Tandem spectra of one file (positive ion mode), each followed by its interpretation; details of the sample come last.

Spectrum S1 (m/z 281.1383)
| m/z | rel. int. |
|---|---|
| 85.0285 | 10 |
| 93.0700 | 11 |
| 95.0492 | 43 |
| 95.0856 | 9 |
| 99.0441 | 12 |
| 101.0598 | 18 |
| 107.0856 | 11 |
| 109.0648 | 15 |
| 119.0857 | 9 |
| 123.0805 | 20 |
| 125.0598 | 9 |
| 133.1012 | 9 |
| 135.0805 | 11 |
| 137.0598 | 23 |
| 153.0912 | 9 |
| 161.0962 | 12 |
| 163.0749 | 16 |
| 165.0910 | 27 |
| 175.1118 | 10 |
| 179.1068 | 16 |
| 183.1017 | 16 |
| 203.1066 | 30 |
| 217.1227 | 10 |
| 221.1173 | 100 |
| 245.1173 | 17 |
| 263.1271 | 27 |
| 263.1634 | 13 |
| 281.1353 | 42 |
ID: Main product ions: 221.1173 C13H17O3+, 203.1066 C13H15O2+, 95.0492 C6H7O+. Likely formula C15H20O5 ([M+H]+, ion C15H21O5+). It comes off at 404 s.

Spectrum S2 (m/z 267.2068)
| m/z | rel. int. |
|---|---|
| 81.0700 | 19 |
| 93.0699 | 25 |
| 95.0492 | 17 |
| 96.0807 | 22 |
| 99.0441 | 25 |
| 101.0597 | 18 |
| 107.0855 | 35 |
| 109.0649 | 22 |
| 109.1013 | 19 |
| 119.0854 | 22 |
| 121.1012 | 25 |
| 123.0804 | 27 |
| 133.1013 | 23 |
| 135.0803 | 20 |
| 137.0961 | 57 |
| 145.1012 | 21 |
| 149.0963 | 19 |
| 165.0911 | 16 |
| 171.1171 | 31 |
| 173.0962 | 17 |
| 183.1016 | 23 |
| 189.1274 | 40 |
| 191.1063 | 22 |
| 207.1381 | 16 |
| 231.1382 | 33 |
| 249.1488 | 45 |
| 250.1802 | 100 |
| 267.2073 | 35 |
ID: Fragments: 250.1802 C15H24NO2+, 137.0961 C9H13O+. Composition C15H27N2O2+; not identified further. It comes off at 404 s.

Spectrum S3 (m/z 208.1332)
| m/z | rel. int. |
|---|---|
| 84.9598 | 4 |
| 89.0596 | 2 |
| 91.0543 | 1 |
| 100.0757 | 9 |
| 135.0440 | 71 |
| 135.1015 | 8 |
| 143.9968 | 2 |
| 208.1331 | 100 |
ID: Fragment formulas: 135.0440 C8H7O2+, 100.0757 C5H10NO+. Composition C12H18NO2+; not identified further. It comes off at 404 s.

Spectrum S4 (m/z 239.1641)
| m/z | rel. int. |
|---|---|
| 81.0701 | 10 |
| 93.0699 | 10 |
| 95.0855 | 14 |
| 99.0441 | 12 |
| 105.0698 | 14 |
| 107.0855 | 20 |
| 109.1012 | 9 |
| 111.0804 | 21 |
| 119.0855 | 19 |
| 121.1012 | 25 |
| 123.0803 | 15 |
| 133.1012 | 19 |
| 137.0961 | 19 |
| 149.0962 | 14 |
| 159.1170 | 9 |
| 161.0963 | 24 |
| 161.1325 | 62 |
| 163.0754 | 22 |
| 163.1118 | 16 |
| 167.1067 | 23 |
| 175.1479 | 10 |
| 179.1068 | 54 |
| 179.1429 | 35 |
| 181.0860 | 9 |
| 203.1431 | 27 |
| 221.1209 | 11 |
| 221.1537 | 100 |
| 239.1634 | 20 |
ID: Fragment formulas: 221.1537 C14H21O2+, 161.1325 C12H17+. Likely formula C14H22O3 ([M+H]+, ion C14H23O3+). It comes off at 405 s.

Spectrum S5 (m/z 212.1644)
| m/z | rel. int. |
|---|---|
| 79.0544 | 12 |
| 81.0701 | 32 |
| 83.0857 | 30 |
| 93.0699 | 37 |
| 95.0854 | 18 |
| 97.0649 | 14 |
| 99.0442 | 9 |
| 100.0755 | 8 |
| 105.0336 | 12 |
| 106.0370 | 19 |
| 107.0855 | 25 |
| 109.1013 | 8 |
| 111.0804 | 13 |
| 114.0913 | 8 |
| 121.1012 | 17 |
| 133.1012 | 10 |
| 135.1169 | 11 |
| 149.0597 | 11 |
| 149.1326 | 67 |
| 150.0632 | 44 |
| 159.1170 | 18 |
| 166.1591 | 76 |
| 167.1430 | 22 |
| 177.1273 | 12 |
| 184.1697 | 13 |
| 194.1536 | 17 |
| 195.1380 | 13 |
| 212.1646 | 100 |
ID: Fragments: 166.1591 C11H20N+, 149.1326 C11H17+, 93.0699 C7H9+. Composition C12H22NO2+; not identified further. It comes off at 405 s.
Possible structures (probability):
azacyclotridecane-2,13-dione, O=C1CCCCCCCCCCC(=O)N1 as [M+H]+ 0.07
12-amino-12-oxododecanoic acid, NC(=O)CCCCCCCCCCC(=O)O as [M+H-H2O]+ (in silico) 0.05
other 0.88

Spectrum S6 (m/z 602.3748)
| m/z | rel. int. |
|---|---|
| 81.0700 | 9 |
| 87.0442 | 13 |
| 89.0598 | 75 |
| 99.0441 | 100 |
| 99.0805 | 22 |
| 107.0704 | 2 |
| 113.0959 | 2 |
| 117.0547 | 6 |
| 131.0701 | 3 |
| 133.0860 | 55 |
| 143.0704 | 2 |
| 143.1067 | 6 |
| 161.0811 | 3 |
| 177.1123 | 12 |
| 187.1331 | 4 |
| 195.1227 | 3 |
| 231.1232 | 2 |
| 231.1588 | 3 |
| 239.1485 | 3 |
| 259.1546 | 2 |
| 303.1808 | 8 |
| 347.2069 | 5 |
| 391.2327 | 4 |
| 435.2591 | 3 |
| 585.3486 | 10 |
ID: Assigned ions: 133.0860 C6H13O3+, 99.0805 C6H11O+, 99.0441 C5H7O2+, 89.0598 C4H9O2+. Likely formula C27H52O13 ([M+NH4]+, ion C27H56NO13+). It comes off at 406 s.

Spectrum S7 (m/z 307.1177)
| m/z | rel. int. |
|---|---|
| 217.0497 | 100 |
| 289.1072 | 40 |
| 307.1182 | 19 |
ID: Likely formula C16H18O6 ([M+H]+, ion C16H19O6+). It comes off at 406 s.

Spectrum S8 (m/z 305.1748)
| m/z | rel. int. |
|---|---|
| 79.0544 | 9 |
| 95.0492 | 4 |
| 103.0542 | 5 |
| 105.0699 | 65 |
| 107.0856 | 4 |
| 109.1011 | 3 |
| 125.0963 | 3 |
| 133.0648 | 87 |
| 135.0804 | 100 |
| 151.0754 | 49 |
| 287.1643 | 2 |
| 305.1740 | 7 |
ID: Fragment formulas: 135.0804 C9H11O+, 133.0648 C9H9O+, 105.0699 C8H9+. Composition C18H25O4+; not identified further. It comes off at 407 s.

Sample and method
Source given for the study: environmental samples
Acquired on: Q Exactive
Study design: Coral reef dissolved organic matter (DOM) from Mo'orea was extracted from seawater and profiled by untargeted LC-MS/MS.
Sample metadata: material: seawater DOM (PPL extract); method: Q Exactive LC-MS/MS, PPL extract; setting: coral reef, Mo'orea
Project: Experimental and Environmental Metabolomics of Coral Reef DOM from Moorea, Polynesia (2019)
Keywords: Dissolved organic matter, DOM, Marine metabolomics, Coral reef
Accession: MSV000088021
